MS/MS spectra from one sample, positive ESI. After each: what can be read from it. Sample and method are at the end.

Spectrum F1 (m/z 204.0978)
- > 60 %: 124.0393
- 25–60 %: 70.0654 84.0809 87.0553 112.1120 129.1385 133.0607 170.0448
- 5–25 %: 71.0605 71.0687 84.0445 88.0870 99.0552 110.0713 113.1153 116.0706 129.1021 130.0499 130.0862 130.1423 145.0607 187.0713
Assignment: Composition C7H14N3O4+; not identified further. Class: Carboxylic acids and derivatives. Estimated probability 1.00. Retention time: 1.0 min.
Assigned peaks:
  187.0713 C7H11N2O4+ (NH3 lost)
  145.0607 C5H9N2O3+ (C2H5NO lost)
  133.0607 C4H9N2O3+ (C3H5NO lost)
  130.0862 C6H12NO2+ (CH2N2O2 lost)
  130.0499 C5H8NO3+ (C2H6N2O lost)
  129.1021 C6H13N2O+ (CHNO3 lost)
  124.0393 C6H6NO2+ (CH8N2O2 lost)
  116.0706 C5H10NO2+ (C2H4N2O2 lost)
  110.0713 C5H8N3+ (C2H6O4 lost)
  99.0552 C4H7N2O+
  88.0870 C3H10N3+
  87.0553 C3H7N2O+
  84.0809 C5H10N+
  84.0445 C4H6NO+
  71.0605 C3H7N2+
  70.0654 C4H8N+

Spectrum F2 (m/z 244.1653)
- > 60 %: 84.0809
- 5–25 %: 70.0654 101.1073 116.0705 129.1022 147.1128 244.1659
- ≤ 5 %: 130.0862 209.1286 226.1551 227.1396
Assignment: [M+H]+ of C11H21N3O3. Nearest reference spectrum Lysylproline, NCCCCC(N)C(=O)N1CCCC1C(=O)O; the fit is partial, so an isomer is as likely. (Organic acids and derivatives > Carboxylic acids and derivatives). Retention time: 1.0 min.
Assigned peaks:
  244.1659 C11H22N3O3+ precursor
  227.1396 C11H19N2O3+ (NH3 lost)
  226.1551 C11H20N3O2+ (H2O lost)
  209.1286 C11H17N2O2+ (H2O + NH3 lost)
  147.1128 C6H15N2O2+ (C5H7NO lost)
  130.0862 C6H12NO2+
  129.1022 C6H13N2O+
  116.0705 C5H10NO2+
  101.1073 C5H13N2+
  84.0809 C5H10N+
  70.0654 C4H8N+

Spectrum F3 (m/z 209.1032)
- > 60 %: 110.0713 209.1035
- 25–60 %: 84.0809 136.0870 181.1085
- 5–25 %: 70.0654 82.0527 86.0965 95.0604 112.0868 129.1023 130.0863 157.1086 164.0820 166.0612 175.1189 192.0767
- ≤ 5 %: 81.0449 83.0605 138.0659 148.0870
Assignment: Composition C9H13N4O2+; not identified further. Class: Carboxylic acids and derivatives. Estimated probability 0.99. Retention time: 1.0 min.
Assigned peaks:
  209.1035 C9H13N4O2+ precursor
  192.0767 C9H10N3O2+ (NH3 lost)
  181.1085 C8H13N4O+ (CO lost)
  166.0612 C7H8N3O2+ (C2H5N lost)
  164.0820 C8H10N3O+ (CH3NO lost)
  136.0870 C7H10N3+ (C2H3NO2 lost)
  112.0868 C5H10N3+ (C4H3NO2 lost)
  110.0713 C5H8N3+ (C4H5NO2 lost)
  95.0604 C5H7N2+
  84.0809 C5H10N+
  83.0605 C4H7N2+
  70.0654 C4H8N+

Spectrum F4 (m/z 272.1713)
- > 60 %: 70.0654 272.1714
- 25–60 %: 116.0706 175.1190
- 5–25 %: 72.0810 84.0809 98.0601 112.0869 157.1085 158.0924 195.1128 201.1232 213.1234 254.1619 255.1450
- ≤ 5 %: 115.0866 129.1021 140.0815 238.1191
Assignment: Ion C11H22N5O3+, likely [M+H]+ of C11H21N5O3; structure open. Class: Carboxylic acids and derivatives. Estimated probability 0.95. Retention time: 1.0 min.
Chance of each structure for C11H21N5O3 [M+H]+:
  NC(N)=NCCCC(N)C(=O)N1CCCC1C(=O)O: 0.40
  Prolylarginine, N=C(N)NCCCC(NC(=O)C1CCCN1)C(=O)O: 0.07
  none of these: 0.53
Assigned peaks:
  272.1714 C11H22N5O3+ precursor
  255.1450 C11H19N4O3+ (NH3 lost)
  254.1619 C11H20N5O2+ (H2O lost)
  213.1234 C10H17N2O3+ (CH5N3 lost)
  201.1232 C9H17N2O3+ (C2H5N3 lost)
  195.1128 C10H15N2O2+ (CH7N3O lost)
  175.1190 C6H15N4O2+ (C5H7NO lost)
  158.0924 C6H12N3O2+
  157.1085 C6H13N4O+
  140.0815 C6H10N3O+
  129.1021 C6H13N2O+
  116.0706 C5H10NO2+
  112.0869 C5H10N3+
  98.0601 C5H8NO+
  84.0809 C5H10N+
  72.0810 C4H10N+
  70.0654 C4H8N+

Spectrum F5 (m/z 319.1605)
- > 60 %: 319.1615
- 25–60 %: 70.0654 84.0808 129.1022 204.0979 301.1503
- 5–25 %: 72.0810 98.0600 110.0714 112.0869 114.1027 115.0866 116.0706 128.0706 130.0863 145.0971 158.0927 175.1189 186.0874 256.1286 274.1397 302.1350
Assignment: Ion C12H23N4O6+, likely [M+H]+ of C12H22N4O6; structure open. Class: Carboxylic acids and derivatives. Estimated probability 0.97. Retention time: 1.0 min.
Chance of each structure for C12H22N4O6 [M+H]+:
  Imidazolone A, NC(CCCN=C1NC(=O)C(CC(O)C(O)CO)N1)C(=O)O: 0.09
  aspartylglycyllysine, NCCCCC(NC(=O)CNC(=O)C(N)CC(=O)O)C(=O)O: 0.03
  NC1=NC(CC(O)C(O)CO)C(=O)N1CCCC(N)C(=O)O: 0.03
  none of these: 0.85
Assigned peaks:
  319.1615 C12H23N4O6+ precursor
  302.1350 C12H20N3O6+ (NH3 lost)
  301.1503 C12H21N4O5+ (H2O lost)
  274.1397 C11H20N3O5+ (CH3NO lost)
  256.1286 C11H18N3O4+ (CH5NO2 lost)
  204.0979 C7H14N3O4+
  186.0874 C7H12N3O3+
  175.1189 C6H15N4O2+
  158.0927 C6H12N3O2+
  145.0971 C6H13N2O2+
  130.0863 C6H12NO2+
  129.1022 C6H13N2O+
  128.0706 C6H10NO2+
  116.0706 C5H10NO2+
  115.0866 C5H11N2O+
  114.1027 C5H12N3+
  112.0869 C5H10N3+
  110.0714 C5H8N3+
  98.0600 C5H8NO+
  84.0808 C5H10N+
  72.0810 C4H10N+
  70.0654 C4H8N+

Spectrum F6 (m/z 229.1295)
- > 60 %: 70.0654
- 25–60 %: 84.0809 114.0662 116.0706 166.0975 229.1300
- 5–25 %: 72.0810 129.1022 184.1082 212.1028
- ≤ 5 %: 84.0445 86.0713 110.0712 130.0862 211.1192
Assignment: C9H16N4O3, [M+H]+: N(delta)-(5-Methyl-4-oxo-2-imidazolin-2-yl)ornithine or an isomer (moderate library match). CC1N=C(NCCCC(N)C(=O)O)NC1=O The spectrum does not separate it from Cc1[nH]c(NCCCC(N)C(=O)O)nc1O. Belongs to Organic acids and derivatives / Carboxylic acids and derivatives. Retention time: 1.0 min.
Assigned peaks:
  229.1300 C9H17N4O3+ precursor
  212.1028 C9H14N3O3+ (NH3 lost)
  211.1192 C9H15N4O2+ (H2O lost)
  184.1082 C8H14N3O2+ (CH3NO lost)
  166.0975 C8H12N3O+ (CH5NO2 lost)
  116.0706 C5H10NO2+
  114.0662 C4H8N3O+
  86.0713 C3H8N3+
  70.0654 C4H8N+

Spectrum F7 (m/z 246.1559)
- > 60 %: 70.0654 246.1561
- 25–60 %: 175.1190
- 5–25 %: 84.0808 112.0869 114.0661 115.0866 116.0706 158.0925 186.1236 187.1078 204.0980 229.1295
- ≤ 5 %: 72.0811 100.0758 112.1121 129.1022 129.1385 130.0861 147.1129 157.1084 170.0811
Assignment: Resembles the [M+H]+ spectrum of 2-(2-amino-5-carbamimidamidopentanamido)-3-methylpentanoic acid (CCC(C)C(NC(=O)C(N)CCCN=C(N)N)C(=O)O, m/z 288.2030); the precursor differs by -C3H6. That gives C9H19N5O3 ([M+H]+). The formula is firmer than the structure. Retention time: 0.9 min.
Assigned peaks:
  246.1561 C9H20N5O3+ precursor
  229.1295 C9H17N4O3+ (NH3 lost)
  187.1078 C8H15N2O3+ (CH5N3 lost)
  186.1236 C8H16N3O2+ (CH4N2O lost)
  175.1190 C6H15N4O2+ (C3H5NO lost)
  158.0925 C6H12N3O2+ (C3H8N2O lost)
  157.1084 C6H13N4O+ (C3H7NO2 lost)
  129.1022 C6H13N2O+
  116.0706 C5H10NO2+
  115.0866 C5H11N2O+
  114.0661 C4H8N3O+
  112.0869 C5H10N3+
  84.0808 C5H10N+
  72.0811 C4H10N+
  70.0654 C4H8N+

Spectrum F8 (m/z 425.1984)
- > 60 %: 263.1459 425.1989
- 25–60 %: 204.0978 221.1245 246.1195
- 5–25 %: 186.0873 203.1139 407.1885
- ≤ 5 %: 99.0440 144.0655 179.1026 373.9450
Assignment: Ion C14H29N6O9+, likely [M+H]+ of C14H28N6O9; structure open. Class: Organooxygen compounds. Estimated probability 0.95. Retention time: 0.8 min.
Assigned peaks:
  425.1989 C14H29N6O9+ precursor
  407.1885 C14H27N6O8+ (H2O lost)
  263.1459 C8H19N6O4+
  246.1195 C8H16N5O4+
  221.1245 C7H17N4O4+
  204.0978 C7H14N3O4+
  203.1139 C7H15N4O3+
  186.0873 C7H12N3O3+

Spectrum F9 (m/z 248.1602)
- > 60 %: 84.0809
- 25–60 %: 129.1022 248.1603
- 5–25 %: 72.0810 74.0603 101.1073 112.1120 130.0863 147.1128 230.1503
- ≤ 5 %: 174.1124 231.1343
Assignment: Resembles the [M+H]+ spectrum of Lysyl-serine (NCCCCC(N)C(=O)NC(CO)C(=O)O, m/z 234.1448); the precursor differs by +CH2. Ion C10H22N3O4+, neutral C10H21N3O4. Suggests one more CH2 (methylated form or homolog). The formula is firmer than the structure. Retention time: 0.9 min.
Assigned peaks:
  248.1603 C10H22N3O4+ precursor
  231.1343 C10H19N2O4+ (NH3 lost)
  230.1503 C10H20N3O3+ (H2O lost)
  147.1128 C6H15N2O2+
  130.0863 C6H12NO2+
  129.1022 C6H13N2O+
  101.1073 C5H13N2+
  84.0809 C5H10N+

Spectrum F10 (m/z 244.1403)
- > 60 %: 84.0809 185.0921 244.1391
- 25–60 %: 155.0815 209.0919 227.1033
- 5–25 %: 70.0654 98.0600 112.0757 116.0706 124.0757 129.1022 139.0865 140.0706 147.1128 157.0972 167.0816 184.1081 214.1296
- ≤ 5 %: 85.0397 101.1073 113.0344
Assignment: Ion C9H18N5O3+, likely [M+H]+ of C9H17N5O3; structure open. Class: Carboxylic acids and derivatives. Estimated probability 0.90. Retention time: 1.0 min.
Assigned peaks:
  244.1391 C9H18N5O3+ precursor
  214.1296 C8H16N5O2+ (CH2O lost)
  185.0921 C8H13N2O3+ (CH5N3 lost)
  184.1081 C8H14N3O2+ (CH4N2O lost)
  167.0816 C8H11N2O2+ (CH7N3O lost)
  157.0972 C7H13N2O2+ (C2H5N3O lost)
  155.0815 C7H11N2O2+ (C2H7N3O lost)
  147.1128 C6H15N2O2+ (C3H3N3O lost)
  140.0706 C7H10NO2+
  139.0865 C7H11N2O+
  129.1022 C6H13N2O+
  124.0757 C7H10NO+
  116.0706 C5H10NO2+
  113.0344 C4H5N2O2+
  112.0757 C6H10NO+
  101.1073 C5H13N2+
  98.0600 C5H8NO+
  85.0397 C3H5N2O+
  84.0809 C5H10N+
  70.0654 C4H8N+

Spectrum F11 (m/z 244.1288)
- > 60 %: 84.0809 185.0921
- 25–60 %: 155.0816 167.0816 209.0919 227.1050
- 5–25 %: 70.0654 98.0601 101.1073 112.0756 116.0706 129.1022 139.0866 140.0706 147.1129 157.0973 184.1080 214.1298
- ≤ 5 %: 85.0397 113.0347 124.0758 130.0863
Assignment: Ion C10H18N3O4+, likely [M+H]+ of C10H17N3O4; structure open. Estimated probability 0.73. Retention time: 1.0 min.
Assigned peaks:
  209.0919 C10H13N2O3+ (H2O + NH3 lost)
  185.0921 C8H13N2O3+ (C2H5NO lost)
  184.1080 C8H14N3O2+ (C2H4O2 lost)
  167.0816 C8H11N2O2+ (C2H7NO2 lost)
  157.0973 C7H13N2O2+ (C3H5NO2 lost)
  155.0816 C7H11N2O2+ (C3H7NO2 lost)
  147.1129 C6H15N2O2+ (C4H3NO2 lost)
  140.0706 C7H10NO2+
  139.0866 C7H11N2O+
  130.0863 C6H12NO2+
  129.1022 C6H13N2O+
  124.0758 C7H10NO+
  116.0706 C5H10NO2+
  113.0347 C4H5N2O2+
  112.0756 C6H10NO+
  101.1073 C5H13N2+
  98.0601 C5H8NO+
  85.0397 C3H5N2O+
  84.0809 C5H10N+
  70.0654 C4H8N+

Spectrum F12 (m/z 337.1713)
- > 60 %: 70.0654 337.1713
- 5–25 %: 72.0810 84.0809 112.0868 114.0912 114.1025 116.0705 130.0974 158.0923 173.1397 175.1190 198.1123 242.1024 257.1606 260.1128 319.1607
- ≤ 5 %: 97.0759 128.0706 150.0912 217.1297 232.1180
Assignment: Ion C12H25N4O7+, likely [M+H]+ of C12H24N4O7; structure open. Estimated probability 0.99. Retention time: 0.9 min.
Chance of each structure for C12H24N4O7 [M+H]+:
  N2-Fructopyranosylarginine, N=C(N)NCCCC(NCC1(O)OCC(O)C(O)C1O)C(=O)O: 0.22
  NC(N)=NCCCC(NCC(=O)C(O)C(O)C(O)CO)C(=O)O: 0.09
  NC(N)=NCCCC(NC1C(O)OC(CO)C(O)C1O)C(=O)O: 0.05
  none of these: 0.64
Assigned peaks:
  337.1713 C12H25N4O7+ precursor
  319.1607 C12H23N4O6+ (H2O lost)
  260.1128 C11H18NO6+ (CH7N3O lost)
  257.1606 C11H21N4O3+ (CH4O4 lost)
  242.1024 C11H16NO5+ (CH9N3O2 lost)
  232.1180 C10H18NO5+
  217.1297 C8H17N4O3+
  198.1123 C10H16NO3+
  175.1190 C6H15N4O2+
  173.1397 C7H17N4O+
  158.0923 C6H12N3O2+
  150.0912 C9H12NO+
  130.0974 C5H12N3O+
  128.0706 C6H10NO2+
  116.0705 C5H10NO2+
  114.1025 C5H12N3+
  114.0912 C6H12NO+
  112.0868 C5H10N3+
  97.0759 C5H9N2+
  84.0809 C5H10N+
  72.0810 C4H10N+
  70.0654 C4H8N+

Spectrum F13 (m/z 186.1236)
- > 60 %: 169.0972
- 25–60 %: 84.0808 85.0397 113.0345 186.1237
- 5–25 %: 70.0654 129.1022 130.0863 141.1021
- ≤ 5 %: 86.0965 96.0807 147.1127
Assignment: Composition C8H16N3O2+; not identified further. Class: Carboxylic acids and derivatives. Estimated probability 0.99. Retention time: 1.0 min.
Assigned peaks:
  186.1237 C8H16N3O2+ precursor
  169.0972 C8H13N2O2+ (NH3 lost)
  141.1021 C7H13N2O+ (CH3NO lost)
  130.0863 C6H12NO2+ (C2H4N2 lost)
  129.1022 C6H13N2O+ (C2H3NO lost)
  113.0345 C4H5N2O2+ (C4H11N lost)
  85.0397 C3H5N2O+
  84.0808 C5H10N+
  70.0654 C4H8N+

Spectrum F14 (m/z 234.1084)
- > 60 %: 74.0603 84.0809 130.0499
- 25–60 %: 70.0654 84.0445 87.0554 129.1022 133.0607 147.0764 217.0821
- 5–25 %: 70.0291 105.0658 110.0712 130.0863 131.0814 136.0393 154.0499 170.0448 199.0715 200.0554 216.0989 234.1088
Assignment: Ion C8H16N3O5+, likely [M+H]+ of C8H15N3O5; structure open. Class: Carboxylic acids and derivatives. Estimated probability 0.99. Retention time: 1.0 min.
Chance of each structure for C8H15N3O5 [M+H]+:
  Asn-Thr, CC(O)C(NC(=O)C(N)CC(N)=O)C(=O)O: 0.18
  none of these: 0.82
Assigned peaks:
  234.1088 C8H16N3O5+ precursor
  217.0821 C8H13N2O5+ (NH3 lost)
  216.0989 C8H14N3O4+ (H2O lost)
  199.0715 C8H11N2O4+ (H2O + NH3 lost)
  170.0448 C7H8NO4+ (CH8N2O lost)
  154.0499 C7H8NO3+ (CH8N2O2 lost)
  147.0764 C5H11N2O3+ (C3H5NO2 lost)
  136.0393 C7H6NO2+ (CH10N2O3 lost)
  133.0607 C4H9N2O3+
  131.0814 C5H11N2O2+
  130.0863 C6H12NO2+
  130.0499 C5H8NO3+
  129.1022 C6H13N2O+
  110.0712 C5H8N3+
  105.0658 C3H9N2O2+
  87.0554 C3H7N2O+
  84.0809 C5H10N+
  84.0445 C4H6NO+
  74.0603 C3H8NO+
  70.0654 C4H8N+
  70.0291 C3H4NO+

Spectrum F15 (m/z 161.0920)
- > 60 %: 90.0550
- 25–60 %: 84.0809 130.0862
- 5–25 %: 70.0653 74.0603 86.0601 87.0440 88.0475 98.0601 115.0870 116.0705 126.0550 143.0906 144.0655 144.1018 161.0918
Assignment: Ion C6H13N2O3+, likely [M+H]+ of C6H12N2O3; structure open. Estimated probability 1.00. Retention time: 1.0 min.
Chance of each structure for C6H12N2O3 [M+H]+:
  alanyl-L-alanine, CC(N)C(=O)NC(C)C(=O)O: 0.48
  beta-Ala-Ala, CC(NC(=O)CCN)C(=O)O: 0.11
  none of these: 0.41
Assigned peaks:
  161.0918 C6H13N2O3+ precursor
  144.0655 C6H10NO3+ (NH3 lost)
  126.0550 C6H8NO2+ (H2O + NH3 lost)
  116.0705 C5H10NO2+ (CH3NO lost)
  115.0870 C5H11N2O+ (CH2O2 lost)
  98.0601 C5H8NO+ (CH5NO2 lost)
  90.0550 C3H8NO2+ (C3H5NO lost)
  87.0440 C4H7O2+ (C2H6N2O lost)
  86.0601 C4H8NO+ (C2H5NO2 lost)
  84.0809 C5H10N+ (CH3NO3 lost)
  74.0603 C3H8NO+ (C3H5NO2 lost)
  70.0653 C4H8N+ (C2H5NO3 lost)

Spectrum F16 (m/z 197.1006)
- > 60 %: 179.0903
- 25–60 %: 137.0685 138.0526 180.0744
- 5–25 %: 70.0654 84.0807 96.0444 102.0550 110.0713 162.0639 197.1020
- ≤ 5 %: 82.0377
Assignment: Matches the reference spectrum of Arginine. Formula C6H14N4O2, ion [M+Na]+, structure C(CCNC(=N)N)C(N)C(=O)O. Regioisomers cannot be ruled out by MS2. Class: Organic acids and derivatives / Carboxylic acids and derivatives. Retention time: 0.9 min.
Assigned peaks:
  197.1020 C6H14N4NaO2+ precursor
  180.0744 C6H11N3NaO2+ (NH3 lost)
  179.0903 C6H12N4NaO+ (H2O lost)
  138.0526 C5H9NNaO2+ (CH5N3 lost)
  137.0685 C5H10N2NaO+ (CH4N2O lost)
  110.0713 C5H8N3+ (CH6NNaO2 lost)

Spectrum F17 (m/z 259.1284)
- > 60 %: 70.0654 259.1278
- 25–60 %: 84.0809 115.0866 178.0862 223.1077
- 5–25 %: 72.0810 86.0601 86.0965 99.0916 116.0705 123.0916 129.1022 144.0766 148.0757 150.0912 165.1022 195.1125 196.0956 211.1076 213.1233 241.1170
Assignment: Composition C11H19N2O5+; not identified further. Estimated probability 0.99. Retention time: 1.0 min.
Assigned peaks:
  259.1278 C11H19N2O5+ precursor
  223.1077 C11H15N2O3+ (2 H2O lost)
  213.1233 C10H17N2O3+ (CH2O2 lost)
  211.1076 C10H15N2O3+ (CH4O2 lost)
  195.1125 C10H15N2O2+ (CH2O2 + H2O lost)
  178.0862 C10H12NO2+ (CH7NO3 lost)
  165.1022 C9H13N2O+ (C2H6O4 lost)
  150.0912 C9H12NO+
  148.0757 C9H10NO+
  129.1022 C6H13N2O+
  123.0916 C7H11N2+
  116.0705 C5H10NO2+
  115.0866 C5H11N2O+
  99.0916 C5H11N2+
  86.0965 C5H12N+
  86.0601 C4H8NO+
  84.0809 C5H10N+
  72.0810 C4H10N+
  70.0654 C4H8N+

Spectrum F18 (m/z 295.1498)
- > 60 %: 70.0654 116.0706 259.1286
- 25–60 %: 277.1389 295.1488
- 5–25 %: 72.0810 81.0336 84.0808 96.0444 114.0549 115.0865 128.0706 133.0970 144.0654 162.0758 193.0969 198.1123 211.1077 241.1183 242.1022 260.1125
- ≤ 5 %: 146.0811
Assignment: Ion C11H23N2O7+, likely [M+H]+ of C11H22N2O7; structure open. Class: Carboxylic acids and derivatives. Estimated probability 0.99. Retention time: 0.9 min.
Chance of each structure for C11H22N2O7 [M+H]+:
  NCCCC(NCC(=O)C(O)C(O)C(O)CO)C(=O)O: 0.15
  NC(CCCNCC(=O)C(O)C(O)C(O)CO)C(=O)O (in silico): 0.12
  NC(CCCNCC1(O)OCC(O)C(O)C1O)C(=O)O: 0.04
  none of these: 0.69
Assigned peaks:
  295.1488 C11H23N2O7+ precursor
  277.1389 C11H21N2O6+ (H2O lost)
  260.1125 C11H18NO6+ (H2O + NH3 lost)
  259.1286 C11H19N2O5+ (2 H2O lost)
  242.1022 C11H16NO5+ (2 H2O + NH3 lost)
  241.1183 C11H17N2O4+ (3 H2O lost)
  211.1077 C10H15N2O3+ (CH8O4 lost)
  198.1123 C10H16NO3+ (CH7NO4 lost)
  193.0969 C10H13N2O2+
  162.0758 C6H12NO4+
  146.0811 C6H12NO3+
  144.0654 C6H10NO3+
  133.0970 C5H13N2O2+
  128.0706 C6H10NO2+
  116.0706 C5H10NO2+
  115.0865 C5H11N2O+
  114.0549 C5H8NO2+
  96.0444 C5H6NO+
  84.0808 C5H10N+
  81.0336 C5H5O+
  72.0810 C4H10N+
  70.0654 C4H8N+

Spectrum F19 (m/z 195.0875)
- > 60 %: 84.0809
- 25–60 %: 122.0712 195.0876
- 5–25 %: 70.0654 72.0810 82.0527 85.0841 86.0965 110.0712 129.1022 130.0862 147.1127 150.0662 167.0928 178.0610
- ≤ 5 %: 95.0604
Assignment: Composition C8H11N4O2+; not identified further. Possibly formed in the source. Estimated probability 0.95. Retention time: 1.0 min.
Assigned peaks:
  195.0876 C8H11N4O2+ precursor
  178.0610 C8H8N3O2+ (NH3 lost)
  167.0928 C7H11N4O+ (CO lost)
  150.0662 C7H8N3O+ (CH3NO lost)
  122.0712 C6H8N3+ (C2H3NO2 lost)
  110.0712 C5H8N3+ (C3H3NO2 lost)
  84.0809 C5H10N+
  70.0654 C4H8N+

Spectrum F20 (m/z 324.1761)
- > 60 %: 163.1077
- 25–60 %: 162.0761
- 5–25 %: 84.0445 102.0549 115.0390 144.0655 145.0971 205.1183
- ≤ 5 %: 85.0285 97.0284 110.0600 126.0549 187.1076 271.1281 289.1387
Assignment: Composition C12H26N3O7+; not identified further. Class: Organooxygen compounds. Estimated probability 1.00. Retention time: 0.8 min.
Assigned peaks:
  289.1387 C12H21N2O6+ (H2O + NH3 lost)
  271.1281 C12H19N2O5+ (2 H2O + NH3 lost)
  205.1183 C8H17N2O4+
  187.1076 C8H15N2O3+
  163.1077 C6H15N2O3+
  162.0761 C6H12NO4+
  145.0971 C6H13N2O2+
  144.0655 C6H10NO3+
  126.0549 C6H8NO2+
  115.0390 C5H7O3+
  110.0600 C6H8NO+
  102.0549 C4H8NO2+
  85.0285 C4H5O2+
  84.0445 C4H6NO+

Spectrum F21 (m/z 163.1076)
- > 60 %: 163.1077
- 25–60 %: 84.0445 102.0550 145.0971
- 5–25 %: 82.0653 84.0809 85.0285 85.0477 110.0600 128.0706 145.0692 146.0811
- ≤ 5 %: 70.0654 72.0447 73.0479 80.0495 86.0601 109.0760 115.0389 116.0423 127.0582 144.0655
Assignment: Composition C6H15N2O3+; not identified further. Estimated probability 1.00. Retention time: 0.8 min.
Assigned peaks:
  163.1077 C6H15N2O3+ precursor
  146.0811 C6H12NO3+ (NH3 lost)
  145.0971 C6H13N2O2+ (H2O lost)
  128.0706 C6H10NO2+ (H2O + NH3 lost)
  110.0600 C6H8NO+ (2 H2O + NH3 lost)
  109.0760 C6H9N2+ (3 H2O lost)
  102.0550 C4H8NO2+ (C2H7NO lost)
  86.0601 C4H8NO+ (C2H7NO2 lost)
  85.0285 C4H5O2+ (C2H10N2O lost)
  84.0809 C5H10N+ (CH5NO3 lost)
  84.0445 C4H6NO+ (C2H9NO2 lost)
  82.0653 C5H8N+ (CH7NO3 lost)
  80.0495 C5H6N+ (CH9NO3 lost)
  72.0447 C3H6NO+ (C3H9NO2 lost)
  70.0654 C4H8N+ (C2H7NO3 lost)

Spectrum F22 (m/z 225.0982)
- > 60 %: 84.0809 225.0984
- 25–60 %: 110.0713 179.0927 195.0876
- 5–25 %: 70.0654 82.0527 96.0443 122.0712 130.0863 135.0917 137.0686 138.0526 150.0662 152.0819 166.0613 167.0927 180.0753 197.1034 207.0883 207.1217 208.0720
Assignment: Composition C9H13N4O3+; not identified further. Estimated probability 0.99. Retention time: 1.0 min.
Assigned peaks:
  225.0984 C9H13N4O3+ precursor
  208.0720 C9H10N3O3+ (NH3 lost)
  207.0883 C9H11N4O2+ (H2O lost)
  197.1034 C8H13N4O2+ (CO lost)
  195.0876 C8H11N4O2+ (CH2O lost)
  179.0927 C8H11N4O+ (CH2O2 lost)
  167.0927 C7H11N4O+ (C2H2O2 lost)
  166.0613 C7H8N3O2+ (C2H5NO lost)
  152.0819 C7H10N3O+ (C2H3NO2 lost)
  150.0662 C7H8N3O+ (C2H5NO2 lost)
  135.0917 C8H11N2+ (CH2N2O3 lost)
  130.0863 C6H12NO2+ (C3HN3O lost)
  122.0712 C6H8N3+
  110.0713 C5H8N3+
  96.0443 C5H6NO+
  84.0809 C5H10N+
  70.0654 C4H8N+

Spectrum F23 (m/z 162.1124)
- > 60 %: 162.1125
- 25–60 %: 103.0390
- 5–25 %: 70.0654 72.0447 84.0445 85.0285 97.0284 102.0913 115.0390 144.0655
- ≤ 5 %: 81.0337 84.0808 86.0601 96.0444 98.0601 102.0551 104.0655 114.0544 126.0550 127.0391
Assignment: Composition C7H16NO3+; not identified further. Estimated probability 1.00. Retention time: 1.0 min.
Assigned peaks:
  162.1125 C7H16NO3+ precursor
  103.0390 C4H7O3+ (C3H9N lost)
  102.0913 C5H12NO+ (C2H4O2 lost)
  98.0601 C5H8NO+ (C2H8O2 lost)
  96.0444 C5H6NO+ (C2H10O2 lost)
  86.0601 C4H8NO+ (C3H8O2 lost)
  85.0285 C4H5O2+ (C3H11NO lost)
  84.0808 C5H10N+ (C2H6O3 lost)
  84.0445 C4H6NO+ (C3H10O2 lost)
  81.0337 C5H5O+ (C2H11NO2 lost)
  72.0447 C3H6NO+ (C4H10O2 lost)
  70.0654 C4H8N+ (C3H8O3 lost)

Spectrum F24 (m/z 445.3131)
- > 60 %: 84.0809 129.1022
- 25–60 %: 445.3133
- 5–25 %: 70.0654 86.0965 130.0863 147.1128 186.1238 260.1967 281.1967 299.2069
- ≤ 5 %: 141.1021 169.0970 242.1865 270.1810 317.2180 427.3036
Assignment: Ion C20H41N6O5+, likely [M+H]+ of C20H40N6O5; structure open. Class: Polypeptides. Estimated probability 0.97. Retention time: 1.0 min.
Chance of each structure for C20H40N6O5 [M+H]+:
  CC(C)CC(NC(=O)CNC(=O)C(N)CCCCN)C(=O)NC(CCCCN)C(=O)O (in silico): 0.06
  CC(C)CC(NC(=O)C(CCCCN)NC(=O)CN)C(=O)NC(CCCCN)C(=O)O (in silico): 0.05
  none of these: 0.89
Assigned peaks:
  445.3133 C20H41N6O5+ precursor
  299.2069 C14H27N4O3+
  281.1967 C14H25N4O2+
  260.1967 C12H26N3O3+
  242.1865 C12H24N3O2+
  186.1238 C8H16N3O2+
  169.0970 C8H13N2O2+
  147.1128 C6H15N2O2+
  130.0863 C6H12NO2+
  129.1022 C6H13N2O+
  86.0965 C5H12N+
  84.0809 C5H10N+
  70.0654 C4H8N+

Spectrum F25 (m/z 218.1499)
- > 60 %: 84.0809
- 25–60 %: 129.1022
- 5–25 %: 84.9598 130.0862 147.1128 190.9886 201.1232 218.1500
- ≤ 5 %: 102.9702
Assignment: Composition C9H20N3O3+; not identified further. Class: Carboxylic acids and derivatives. Estimated probability 1.00. Retention time: 0.9 min.
Assigned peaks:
  218.1500 C9H20N3O3+ precursor
  201.1232 C9H17N2O3+ (NH3 lost)
  147.1128 C6H15N2O2+ (C3H5NO lost)
  130.0862 C6H12NO2+ (C3H8N2O lost)
  129.1022 C6H13N2O+ (C3H7NO2 lost)
  84.0809 C5H10N+

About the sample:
Instrument: Q Exactive
This injection: run type: blank; method: Scherzo column, positive ESI, Q Exactive
Study: Tomato Endophyte Positive Mode
Tags: Tomato, Endophyte
